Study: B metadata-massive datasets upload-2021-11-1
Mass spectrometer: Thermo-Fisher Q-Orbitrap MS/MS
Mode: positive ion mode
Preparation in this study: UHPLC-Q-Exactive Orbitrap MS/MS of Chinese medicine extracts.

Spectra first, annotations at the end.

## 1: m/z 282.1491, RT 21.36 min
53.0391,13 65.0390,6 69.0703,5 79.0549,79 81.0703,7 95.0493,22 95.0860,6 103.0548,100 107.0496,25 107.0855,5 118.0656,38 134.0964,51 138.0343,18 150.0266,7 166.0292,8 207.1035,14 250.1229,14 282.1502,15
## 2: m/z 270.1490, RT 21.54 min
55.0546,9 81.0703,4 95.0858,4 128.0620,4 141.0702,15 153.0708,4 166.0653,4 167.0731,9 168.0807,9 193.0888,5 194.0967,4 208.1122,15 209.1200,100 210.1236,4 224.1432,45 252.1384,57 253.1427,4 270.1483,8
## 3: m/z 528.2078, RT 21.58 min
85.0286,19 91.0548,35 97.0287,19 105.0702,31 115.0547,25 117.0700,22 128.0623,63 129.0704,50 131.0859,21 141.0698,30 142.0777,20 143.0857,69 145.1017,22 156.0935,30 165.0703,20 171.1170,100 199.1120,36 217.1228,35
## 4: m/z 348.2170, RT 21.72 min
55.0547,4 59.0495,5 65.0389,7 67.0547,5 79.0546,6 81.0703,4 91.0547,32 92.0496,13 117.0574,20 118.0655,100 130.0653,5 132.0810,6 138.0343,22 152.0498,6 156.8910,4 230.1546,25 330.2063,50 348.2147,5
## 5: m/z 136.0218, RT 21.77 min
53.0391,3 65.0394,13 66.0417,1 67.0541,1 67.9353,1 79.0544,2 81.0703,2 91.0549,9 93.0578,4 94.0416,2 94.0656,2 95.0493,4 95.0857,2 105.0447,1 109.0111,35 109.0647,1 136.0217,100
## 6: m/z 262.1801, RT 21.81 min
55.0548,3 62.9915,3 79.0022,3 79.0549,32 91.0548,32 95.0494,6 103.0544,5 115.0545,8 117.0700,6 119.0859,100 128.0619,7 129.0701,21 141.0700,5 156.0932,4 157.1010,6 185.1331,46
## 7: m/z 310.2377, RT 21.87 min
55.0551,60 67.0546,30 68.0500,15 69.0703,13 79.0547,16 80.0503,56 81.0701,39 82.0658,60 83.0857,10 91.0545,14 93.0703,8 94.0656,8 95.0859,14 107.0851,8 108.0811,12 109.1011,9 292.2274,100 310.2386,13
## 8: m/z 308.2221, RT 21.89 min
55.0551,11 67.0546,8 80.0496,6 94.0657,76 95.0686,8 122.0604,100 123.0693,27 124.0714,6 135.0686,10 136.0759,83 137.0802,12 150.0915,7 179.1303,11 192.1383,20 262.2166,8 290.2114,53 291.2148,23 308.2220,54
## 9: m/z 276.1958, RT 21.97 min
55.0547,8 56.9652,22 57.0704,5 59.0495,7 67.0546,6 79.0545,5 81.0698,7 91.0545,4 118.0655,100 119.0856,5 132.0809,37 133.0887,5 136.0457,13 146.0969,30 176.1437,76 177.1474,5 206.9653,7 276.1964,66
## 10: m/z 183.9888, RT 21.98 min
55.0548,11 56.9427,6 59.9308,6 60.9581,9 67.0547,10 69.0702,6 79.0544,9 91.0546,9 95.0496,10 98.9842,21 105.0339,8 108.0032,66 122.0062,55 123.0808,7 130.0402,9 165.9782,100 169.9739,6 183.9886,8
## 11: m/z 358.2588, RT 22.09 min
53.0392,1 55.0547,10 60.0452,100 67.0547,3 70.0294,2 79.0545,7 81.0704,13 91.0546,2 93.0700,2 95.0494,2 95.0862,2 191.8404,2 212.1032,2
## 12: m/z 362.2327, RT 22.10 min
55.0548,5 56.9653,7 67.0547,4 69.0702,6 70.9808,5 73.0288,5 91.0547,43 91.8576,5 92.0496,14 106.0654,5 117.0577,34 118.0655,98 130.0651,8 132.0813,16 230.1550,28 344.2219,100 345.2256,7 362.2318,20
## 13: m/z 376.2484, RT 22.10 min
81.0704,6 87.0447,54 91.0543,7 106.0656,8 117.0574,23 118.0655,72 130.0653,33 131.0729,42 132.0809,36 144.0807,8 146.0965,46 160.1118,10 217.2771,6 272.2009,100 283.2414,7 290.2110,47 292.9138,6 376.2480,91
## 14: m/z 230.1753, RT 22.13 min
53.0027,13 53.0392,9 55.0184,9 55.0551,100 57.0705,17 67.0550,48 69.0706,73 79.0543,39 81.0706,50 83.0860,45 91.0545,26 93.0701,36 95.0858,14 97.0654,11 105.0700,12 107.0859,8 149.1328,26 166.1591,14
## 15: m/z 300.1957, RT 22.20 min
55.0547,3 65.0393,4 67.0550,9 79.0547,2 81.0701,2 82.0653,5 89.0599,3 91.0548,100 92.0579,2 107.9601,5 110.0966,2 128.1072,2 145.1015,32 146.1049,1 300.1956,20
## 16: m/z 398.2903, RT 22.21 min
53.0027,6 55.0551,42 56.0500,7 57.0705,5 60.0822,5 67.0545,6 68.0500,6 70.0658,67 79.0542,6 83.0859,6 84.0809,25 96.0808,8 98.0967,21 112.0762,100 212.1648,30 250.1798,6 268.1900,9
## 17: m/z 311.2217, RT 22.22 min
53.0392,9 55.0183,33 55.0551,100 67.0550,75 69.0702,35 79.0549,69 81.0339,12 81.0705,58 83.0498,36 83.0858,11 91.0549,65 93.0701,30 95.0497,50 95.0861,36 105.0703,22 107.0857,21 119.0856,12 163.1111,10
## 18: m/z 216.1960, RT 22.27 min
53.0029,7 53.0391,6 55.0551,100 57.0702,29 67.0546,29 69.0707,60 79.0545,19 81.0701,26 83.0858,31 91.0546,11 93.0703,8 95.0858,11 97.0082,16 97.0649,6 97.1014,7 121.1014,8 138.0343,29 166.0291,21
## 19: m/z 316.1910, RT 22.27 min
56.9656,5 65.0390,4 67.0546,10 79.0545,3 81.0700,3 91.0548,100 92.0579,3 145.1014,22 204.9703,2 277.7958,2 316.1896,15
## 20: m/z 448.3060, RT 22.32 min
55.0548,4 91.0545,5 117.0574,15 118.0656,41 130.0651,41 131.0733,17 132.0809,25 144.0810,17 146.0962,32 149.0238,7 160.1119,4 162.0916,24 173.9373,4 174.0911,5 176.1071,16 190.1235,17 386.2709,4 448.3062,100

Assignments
1 (282.1491): Composition C18H20NO2+; not identified further.
Assigned peaks: m/z 53.0391 C4H5+; m/z 65.0390 C5H5+; m/z 69.0703 C5H9+; m/z 79.0549 C6H7+; m/z 81.0703 C6H9+; m/z 95.0493 C6H7O+; m/z 95.0860 C7H11+; m/z 103.0548 C8H7+; m/z 107.0496 C7H7O+; m/z 107.0855 C8H11+; m/z 118.0656 C8H8N+; m/z 134.0964 C9H12N+; m/z 250.1229 C17H16NO+ (loss of CH4O); m/z 282.1502 C18H20NO2+ (precursor)
2 (270.1490): C17H20NO2+; most likely C17H19NO2 as [M+H]+. No structure assigned.
Assigned peaks: m/z 55.0546 C4H7+; m/z 141.0702 C11H9+; m/z 168.0807 C12H10N+; m/z 194.0967 C14H12N+ (loss of C3H8O2); m/z 208.1122 C15H14N+ (loss of C2H6O2); m/z 209.1200 C15H15N+•; m/z 224.1432 C16H18N+ (loss of CH2O2); m/z 252.1384 C17H18NO+ (loss of H2O); m/z 270.1483 C17H20NO2+ (precursor)
3 (528.2078): C24H34NO12+; most likely C24H30O12 as [M+NH4]+. No structure assigned.
Chance of each structure for C24H30O12 [M+NH4]+: C=C1C(=O)OC2C=C(C)CCC=C(C(=O)OC3OC(COC(=O)CC(=O)O)C(O)C(O)C3O)CCC12 (in silico) 0.10; none of these 0.90
Assigned peaks: m/z 85.0286 C4H5O2+; m/z 91.0548 C7H7+; m/z 97.0287 C5H5O2+; m/z 105.0702 C8H9+; m/z 115.0547 C9H7+; m/z 117.0700 C9H9+; m/z 128.0623 C10H8+•; m/z 129.0704 C10H9+; m/z 131.0859 C10H11+; m/z 141.0698 C11H9+; m/z 142.0777 C11H10+•; m/z 143.0857 C11H11+; m/z 145.1017 C11H13+; m/z 156.0935 C12H12+•; m/z 165.0703 C13H9+; m/z 171.1170 C13H15+; m/z 199.1120 C14H15O+; m/z 217.1228 C14H17O2+
4 (348.2170): C20H30NO4+; most likely C20H29NO4 as [M+H]+. No structure assigned.
Assigned peaks: m/z 55.0547 C4H7+; m/z 59.0495 C3H7O+; m/z 65.0389 C5H5+; m/z 67.0547 C5H7+; m/z 79.0546 C6H7+; m/z 81.0703 C6H9+; m/z 91.0547 C7H7+; m/z 92.0496 C6H6N+; m/z 117.0574 C8H7N+•; m/z 118.0655 C8H8N+; m/z 130.0653 C9H8N+; m/z 132.0810 C9H10N+; m/z 152.0498 C11H6N+; m/z 230.1546 C15H20NO+; m/z 330.2063 C20H28NO3+ (loss of H2O); m/z 348.2147 C20H30NO4+ (precursor)
5 (136.0218): Composition C7H6NS+; not identified further. Likely class: Benzothiazoles.
Assigned peaks: m/z 65.0394 C5H5+ (loss of C2HNS); m/z 109.0111 C6H5S+ (loss of HCN); m/z 136.0217 C7H6NS+ (precursor)
6 (262.1801): Composition C16H24NO2+; not identified further.
Assigned peaks: m/z 79.0549 C6H7+; m/z 91.0548 C7H7+; m/z 95.0494 C6H7O+; m/z 103.0544 C8H7+; m/z 115.0545 C9H7+; m/z 117.0700 C9H9+; m/z 119.0859 C9H11+; m/z 129.0701 C10H9+; m/z 141.0700 C11H9+; m/z 157.1010 C12H13+; m/z 185.1331 C14H17+ (loss of C2H7NO2)
7 (310.2377): Composition C18H32NO3+; not identified further.
Assigned peaks: m/z 55.0551 C4H7+; m/z 67.0546 C5H7+; m/z 68.0500 C4H6N+; m/z 69.0703 C5H9+; m/z 79.0547 C6H7+; m/z 80.0503 C5H6N+; m/z 81.0701 C6H9+; m/z 82.0658 C5H8N+; m/z 83.0857 C6H11+; m/z 91.0545 C7H7+; m/z 93.0703 C7H9+; m/z 94.0656 C6H8N+; m/z 95.0859 C7H11+; m/z 107.0851 C8H11+; m/z 108.0811 C7H10N+; m/z 109.1011 C8H13+; m/z 292.2274 C18H30NO2+ (loss of H2O); m/z 310.2386 C18H32NO3+ (precursor)
8 (308.2221): C18H30NO3+; most likely C18H29NO3 as [M+H]+. No structure assigned.
Chance of each structure for C18H29NO3 [M+H]+: 1-hydroxy-12-(5-hydroxy-6-methylpyridin-2-yl)dodecan-6-one, Cc1nc(CCCCCCC(=O)CCCCCO)ccc1O 0.25; Cc1ccc(O)c(CCCCCCCCCCCC(=O)O)n1 (in silico) 0.05; none of these 0.70
Assigned peaks: m/z 55.0551 C4H7+; m/z 67.0546 C5H7+; m/z 80.0496 C5H6N+; m/z 94.0657 C6H8N+; m/z 122.0604 C7H8NO+; m/z 135.0686 C8H9NO+•; m/z 136.0759 C8H10NO+; m/z 150.0915 C9H12NO+; m/z 179.1303 C11H17NO+•; m/z 192.1383 C12H18NO+; m/z 262.2166 C17H28NO+ (loss of CH2O2); m/z 290.2114 C18H28NO2+ (loss of H2O); m/z 308.2220 C18H30NO3+ (precursor)
9 (276.1958): Composition C17H26NO2+; not identified further.
Assigned peaks: m/z 55.0547 C4H7+; m/z 57.0704 C4H9+; m/z 59.0495 C3H7O+; m/z 67.0546 C5H7+; m/z 79.0545 C6H7+; m/z 81.0698 C6H9+; m/z 91.0545 C7H7+; m/z 118.0655 C8H8N+; m/z 119.0856 C9H11+; m/z 132.0809 C9H10N+; m/z 146.0969 C10H12N+; m/z 176.1437 C12H18N+; m/z 276.1964 C17H26NO2+ (precursor)
10 (183.9888): C7H6NOS2+; most likely C7H5NOS2 as [M+H]+. No structure assigned.
Chance of each structure for C7H5NOS2 [M+H]+: 2-hydroxysulfanyl-1,3-benzothiazole, OSc1nc2ccccc2s1 0.35; N-(1,2-benzodithiol-3-ylidene)hydroxylamine, ON=c1ssc2ccccc12 0.08; none of these 0.57
Assigned peaks: m/z 105.0339 C7H5O+ (loss of HNS2); m/z 108.0032 C6H4S+•; m/z 122.0062 C6H4NS+ (loss of CH2OS); m/z 165.9782 C7H4NS2+ (loss of H2O); m/z 169.9739 C6H4NOS2+ (loss of CH2); m/z 183.9886 C7H6NOS2+ (precursor)
11 (358.2588): C19H36NO5+; most likely C19H35NO5 as [M+H]+. No structure assigned.
Assigned peaks: m/z 55.0547 C4H7+; m/z 60.0452 C2H6NO+; m/z 79.0545 C6H7+; m/z 81.0704 C6H9+
12 (362.2327): Composition C21H32NO4+; not identified further.
Assigned peaks: m/z 55.0548 C4H7+; m/z 67.0547 C5H7+; m/z 69.0702 C5H9+; m/z 73.0288 C3H5O2+; m/z 91.0547 C7H7+; m/z 92.0496 C6H6N+; m/z 106.0654 C7H8N+; m/z 117.0577 C8H7N+•; m/z 118.0655 C8H8N+; m/z 130.0651 C9H8N+; m/z 132.0813 C9H10N+; m/z 230.1550 C15H20NO+; m/z 344.2219 C21H30NO3+ (loss of H2O); m/z 362.2318 C21H32NO4+ (precursor)
13 (376.2484): Composition C22H34NO4+; not identified further.
Assigned peaks: m/z 81.0704 C6H9+; m/z 87.0447 C4H7O2+; m/z 91.0543 C7H7+; m/z 106.0656 C7H8N+; m/z 117.0574 C8H7N+•; m/z 118.0655 C8H8N+; m/z 130.0653 C9H8N+; m/z 131.0729 C9H9N+•; m/z 132.0809 C9H10N+; m/z 144.0807 C10H10N+; m/z 146.0965 C10H12N+; m/z 160.1118 C11H14N+; m/z 272.2009 C18H26NO+; m/z 376.2480 C22H34NO4+ (precursor)
14 (230.1753): Composition C12H24NO3+; not identified further.
Assigned peaks: m/z 53.0027 C3HO+; m/z 53.0392 C4H5+; m/z 55.0184 C3H3O+; m/z 55.0551 C4H7+; m/z 57.0705 C4H9+; m/z 67.0550 C5H7+; m/z 69.0706 C5H9+; m/z 79.0543 C6H7+; m/z 81.0706 C6H9+; m/z 83.0860 C6H11+; m/z 91.0545 C7H7+; m/z 93.0701 C7H9+; m/z 95.0858 C7H11+; m/z 97.0654 C6H9O+; m/z 105.0700 C8H9+; m/z 107.0859 C8H11+; m/z 149.1328 C11H17+ (loss of CH7NO3); m/z 166.1591 C11H20N+ (loss of CH2O2 + H2O)
15 (300.1957): Composition C19H26NO2+; not identified further.
Assigned peaks: m/z 67.0550 C5H7+; m/z 82.0653 C5H8N+; m/z 91.0548 C7H7+; m/z 145.1015 C11H13+; m/z 300.1956 C19H26NO2+ (precursor)
16 (398.2903): Composition C22H40NO5+; not identified further.
Assigned peaks: m/z 53.0027 C3HO+; m/z 55.0551 C4H7+; m/z 56.0500 C3H6N+; m/z 57.0705 C4H9+; m/z 67.0545 C5H7+; m/z 68.0500 C4H6N+; m/z 70.0658 C4H8N+; m/z 79.0542 C6H7+; m/z 83.0859 C6H11+; m/z 84.0809 C5H10N+; m/z 96.0808 C6H10N+; m/z 98.0967 C6H12N+; m/z 112.0762 C6H10NO+; m/z 212.1648 C12H22NO2+; m/z 250.1798 C15H24NO2+
17 (311.2217): Composition C18H31O4+; not identified further.
Chance of each structure for C18H30O4 [M+H]+: Sterebin A, CC(=O)C=CC1C(C)(O)C(O)C(O)C2C(C)(C)CCCC21C 0.24; none of these 0.76
Assigned peaks: m/z 53.0392 C4H5+; m/z 55.0183 C3H3O+; m/z 55.0551 C4H7+; m/z 67.0550 C5H7+; m/z 69.0702 C5H9+; m/z 79.0549 C6H7+; m/z 81.0339 C5H5O+; m/z 81.0705 C6H9+; m/z 83.0498 C5H7O+; m/z 83.0858 C6H11+; m/z 91.0549 C7H7+; m/z 93.0701 C7H9+; m/z 95.0497 C6H7O+; m/z 95.0861 C7H11+; m/z 105.0703 C8H9+; m/z 107.0857 C8H11+; m/z 119.0856 C9H11+
18 (216.1960): Composition C12H26NO2+; not identified further.
Assigned peaks: m/z 53.0029 C3HO+; m/z 53.0391 C4H5+; m/z 55.0551 C4H7+; m/z 57.0702 C4H9+; m/z 67.0546 C5H7+; m/z 69.0707 C5H9+; m/z 79.0545 C6H7+; m/z 81.0701 C6H9+; m/z 83.0858 C6H11+; m/z 91.0546 C7H7+; m/z 93.0703 C7H9+; m/z 95.0858 C7H11+; m/z 97.0649 C6H9O+; m/z 97.1014 C7H13+; m/z 121.1014 C9H13+ (loss of C3H13NO2)
19 (316.1910): Composition C19H26NO3+; not identified further.
Assigned peaks: m/z 67.0546 C5H7+; m/z 91.0548 C7H7+; m/z 145.1014 C11H13+; m/z 316.1896 C19H26NO3+ (precursor)
20 (448.3060): Composition C26H42NO5+; not identified further.
Assigned peaks: m/z 55.0548 C4H7+; m/z 91.0545 C7H7+; m/z 117.0574 C8H7N+•; m/z 118.0656 C8H8N+; m/z 130.0651 C9H8N+; m/z 131.0733 C9H9N+•; m/z 132.0809 C9H10N+; m/z 144.0810 C10H10N+; m/z 146.0962 C10H12N+; m/z 149.0238 C8H5O3+; m/z 160.1119 C11H14N+; m/z 162.0916 C10H12NO+; m/z 174.0911 C11H12NO+; m/z 176.1071 C11H14NO+; m/z 190.1235 C12H16NO+; m/z 386.2709 C24H36NO3+ (loss of C2H6O2); m/z 448.3062 C26H42NO5+ (precursor)
